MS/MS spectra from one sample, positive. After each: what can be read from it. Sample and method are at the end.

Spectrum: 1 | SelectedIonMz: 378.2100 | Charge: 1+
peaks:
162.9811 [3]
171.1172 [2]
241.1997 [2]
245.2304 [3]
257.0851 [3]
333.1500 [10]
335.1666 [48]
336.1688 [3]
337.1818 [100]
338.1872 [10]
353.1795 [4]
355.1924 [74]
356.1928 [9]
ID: Unassigned. Retention 503 s.

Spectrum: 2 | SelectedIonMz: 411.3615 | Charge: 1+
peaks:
81.0699 [37] C6H9+
95.0854 [97] C7H11+
107.0854 [41] C8H11+
109.1011 [84] C8H13+
121.1010 [43] C9H13+
123.1166 [37] C9H15+
133.1009 [37] C10H13+
135.1166 [42] C10H15+
149.1323 [44] C11H17+
163.1479 [38] C12H19+
175.1479 [38] C13H19+
177.1636 [44] C13H21+
203.1792 [56] C15H23+
411.3615 [100] C29H47O+ (precursor)
ID: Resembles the [M+H-H2O]+ spectrum of Beta-Boswellic acid (CC1CCC2(C)CCC3(C)C(=CCC4C5(C)CCC(O)C(C)(C(=O)O)C5CCC43C)C2C1C, m/z 439.3571); the precursor differs by -CO. That gives C29H47O+. Treat the relationship as a lead only. Retention 479 s.

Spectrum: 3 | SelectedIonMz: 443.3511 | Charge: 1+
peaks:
81.0701 [41] C6H9+
95.0854 [51] C7H11+
107.0857 [39] C8H11+
109.1012 [40] C8H13+
119.0853 [59] C9H11+
121.1011 [46] C9H13+
133.1010 [48] C10H13+
135.1167 [35] C10H15+
147.1168 [38] C11H15+
149.0960 [47] C10H13O+
175.1479 [41] C13H19+
177.1636 [100] C13H21+
189.1636 [41] C14H21+
425.3416 [38] C29H45O2+ (loss of H2O)
ID: Level 3: related to the [M+H]+ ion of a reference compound, CC(=CCCC(C)C1CCC2(C)C3=CCC4C(C)(C)C(=O)CCC4(C)C3CCC12C)C(=O)O, with -C (-12.0000 Da). Ion C29H47O3+, neutral C29H46O3. The formula is firmer than the structure. Retention 367 s.

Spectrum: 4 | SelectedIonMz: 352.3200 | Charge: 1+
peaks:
69.0701 [4] C5H9+
135.9849 [3]
138.0912 [3] C8H12NO+
167.1434 [3] C11H19O+
184.1587 [3]
207.9347 [3]
234.8456 [3]
306.3152 [5] C21H40N+ (loss of CH2O2)
334.3097 [37] C22H40NO+ (loss of H2O)
352.3210 [100] C22H42NO2+ (precursor)
ID: Ion formula C22H42NO2+; adduct and structure open. (p = 0.94). Retention 462 s.

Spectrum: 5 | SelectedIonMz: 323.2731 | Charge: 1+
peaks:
81.0700 [12] C6H9+
95.0854 [9] C7H11+
105.0698 [7] C8H9+
107.0855 [9] C8H11+
109.1012 [10] C8H13+
135.1169 [9] C10H15+
145.1012 [7] C11H13+
147.1166 [7] C11H15+
159.1169 [10] C12H15+
161.1323 [9] C12H17+
187.1477 [10] C14H19+
213.1637 [18] C16H21+
227.1792 [10] C17H23+ (loss of C7H12)
323.2730 [100] C24H35+ (precursor)
ID: Ion formula C24H35+; adduct and structure open. (p = 0.94). Retention 405 s.

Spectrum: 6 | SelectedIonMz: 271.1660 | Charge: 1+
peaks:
124.0871 [30] C6H10N3+
148.0864 [41] C8H10N3+
189.1129 [12] C10H13N4+ (loss of C4H6N2)
206.8687 [6]
208.8824 [5]
213.1135 [7] C12H13N4+ (loss of C2H6N2)
230.1402 [35] C12H16N5+ (loss of C2H3N)
247.8703 [11]
254.1404 [11] C14H16N5+ (loss of NH3)
271.1663 [100] C14H19N6+ (precursor)
ID: Tentative composition C14H19N6+. (p = 0.58). Retention 710 s.

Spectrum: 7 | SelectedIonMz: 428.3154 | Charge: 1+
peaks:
67.0545 [3] C5H7+
81.0699 [8] C6H9+
95.0854 [10] C7H11+
109.1010 [3] C8H13+
120.0807 [100] C8H10N+
121.0842 [4]
131.0489 [3] C9H7O+
149.0595 [3] C9H9O2+
161.1326 [2] C12H17+
166.0861 [93] C9H12NO2+
ID: FA 18:2 amide of phenylalanine, C27H41NO3, [M+H]+ (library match). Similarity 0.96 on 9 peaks. Retention 473 s.

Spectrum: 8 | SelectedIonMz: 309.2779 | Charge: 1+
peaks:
69.0702 [73]
81.0700 [77] C6H9+
83.0855 [64] C6H11+
95.0855 [84] C7H11+
97.1011 [64] C7H13+
109.1010 [61] C8H13+
121.1010 [43] C9H13+
123.1166 [35] C9H15+
133.1010 [39] C10H13+
135.1163 [36] C10H15+
147.1167 [41] C11H15+
149.1322 [37] C11H17+
245.2261 [99] C18H29+ (loss of C2H8O2)
263.2365 [100] C18H31O+ (loss of C2H6O)
ID: FA 18:2 ethyl ester, C20H36O2, [M+H]+ (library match). Double-bond position and branching are not determined. Retention 475 s.

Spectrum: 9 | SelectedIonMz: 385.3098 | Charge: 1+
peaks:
81.0700 [34] C6H9+
95.0857 [57] C7H11+
101.0597 [34] C5H9O2+
107.0854 [36] C8H11+
121.1012 [33] C9H13+
133.1010 [42] C10H13+
135.1168 [56] C10H15+
147.1166 [48] C11H15+
149.1329 [41] C11H17+
161.1322 [67] C12H17+
175.1483 [30] C13H19+
201.1641 [26] C15H21+
215.1795 [38] C16H23+
385.3101 [100] C26H41O2+ (precursor)
ID: Ion formula C26H41O2+; adduct and structure open. Likely class: Steroids and steroid derivatives. (p = 1.00). Retention 384 s.

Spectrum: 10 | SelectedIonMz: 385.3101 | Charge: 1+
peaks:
81.0700 [28] C6H9+
95.0855 [33] C7H11+
101.0596 [18] C5H9O2+
107.0856 [22] C8H11+
109.1013 [21] C8H13+
119.0860 [17] C9H11+
121.1012 [23] C9H13+
133.1013 [20] C10H13+
135.1169 [32] C10H15+
147.1171 [18] C11H15+
149.1328 [23] C11H17+
161.1322 [29] C12H17+
215.1798 [25] C16H23+
385.3097 [100] C26H41O2+ (precursor)
ID: Ion formula C26H41O2+; adduct and structure open. (p = 1.00). Retention 425 s.

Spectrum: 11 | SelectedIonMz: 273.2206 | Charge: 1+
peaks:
69.0702 [26] C5H9+
81.0699 [47] C6H9+
91.0542 [45] C7H7+
95.0857 [50] C7H11+
105.0697 [90] C8H9+
107.0858 [58] C8H11+
119.0857 [100] C9H11+
121.1014 [41] C9H13+
133.1012 [71] C10H13+
147.1167 [69] C11H15+
159.1164 [38] C12H15+
173.1324 [27] C13H17+
219.1745 [45] C15H23O+ (loss of C4H6)
257.2266 [60]
ID: Ion formula C19H29O+; adduct and structure open. (p = 1.00). Retention 431 s.

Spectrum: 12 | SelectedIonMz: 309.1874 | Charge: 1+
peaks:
55.0548 [7] C4H7+
69.0701 [13] C5H9+
81.0701 [19] C6H9+
83.0858 [6] C6H11+
95.0856 [19] C7H11+
97.0103 [6] C5H5S+
109.1009 [6] C8H13+
111.0262 [100] C6H7S+
123.0802 [7] C8H11O+
133.1009 [6] C10H13+
203.0886 [15]
239.1100 [31] C13H19O2S+ (loss of C5H10)
291.1777 [15] C18H27OS+ (loss of H2O)
309.1882 [14] C18H29O2S+ (precursor)
ID: Precursor ion composition C18H29O2S+; no structure assigned. Retention 380 s.

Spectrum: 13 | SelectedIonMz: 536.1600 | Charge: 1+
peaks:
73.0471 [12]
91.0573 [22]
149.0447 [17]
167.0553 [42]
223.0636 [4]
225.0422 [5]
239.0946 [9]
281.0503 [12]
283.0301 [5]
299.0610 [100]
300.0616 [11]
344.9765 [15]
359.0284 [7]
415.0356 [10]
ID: Unknown. Retention 599 s.

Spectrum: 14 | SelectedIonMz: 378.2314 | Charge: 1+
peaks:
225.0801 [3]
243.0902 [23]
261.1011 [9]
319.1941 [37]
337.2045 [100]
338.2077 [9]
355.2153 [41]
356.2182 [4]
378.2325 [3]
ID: No confident match or formula. Retention 395 s.

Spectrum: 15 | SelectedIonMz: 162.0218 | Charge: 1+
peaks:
74.0060 [24] C2H4NS+ (loss of C3H4O3)
74.0238 [35] C2H4NO2+ (loss of C3H4OS)
81.0699 [16]
91.0542 [17]
92.0164 [23] C2H6NOS+ (loss of C3H2O2)
105.0334 [11]
105.0699 [66]
111.9684 [27]
116.0163 [100] C4H6NOS+ (loss of CH2O2)
119.0856 [65]
120.0113 [42] C3H6NO2S+ (loss of C2H2O)
120.9952 [51] C3H5O3S+ (loss of C2H3N)
133.1010 [30]
162.0220 [79] C5H8NO3S+ (precursor)
ID: Ion formula C5H8NO3S+; adduct and structure open. (p = 0.99). Retention 403 s.

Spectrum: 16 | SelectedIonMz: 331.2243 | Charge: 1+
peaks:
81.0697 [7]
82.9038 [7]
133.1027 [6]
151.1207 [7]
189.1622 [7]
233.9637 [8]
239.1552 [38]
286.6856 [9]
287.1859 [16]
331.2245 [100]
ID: Unknown. Retention 416 s.

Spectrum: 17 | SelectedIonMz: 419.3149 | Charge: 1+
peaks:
107.0855 [10] C8H11+
145.1010 [51] C11H13+
147.1169 [12] C11H15+
149.1322 [22] C11H17+
159.1166 [9] C12H15+
199.1479 [14] C15H19+
213.1631 [11] C16H21+
215.1793 [13] C16H23+
309.2569 [100] C23H33+
310.2606 [10]
337.2525 [22] C24H33O+ (loss of C2H10O3)
355.2628 [44] C24H35O2+ (loss of C2H8O2)
373.2735 [22] C24H37O3+ (loss of C2H6O)
383.2928 [14] C26H39O2+ (loss of 2 H2O)
ID: Ion formula C26H43O4+; adduct and structure open. (p = 1.00). Retention 405 s.

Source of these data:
Organism: Mus musculus
Instrument: Q Exactive
Run details: latitude and longitude as deposited: 42.06 N, 87.67 W; strain: C57BL/6N; time: necropsy; method: C18 reverse phase, positive mode, Q Exactive; material: stool; treatment: BBS (control); sleep: sleep deprivation; extract: methanol-water (1:1)
Dataset: ONR Primary - Stool
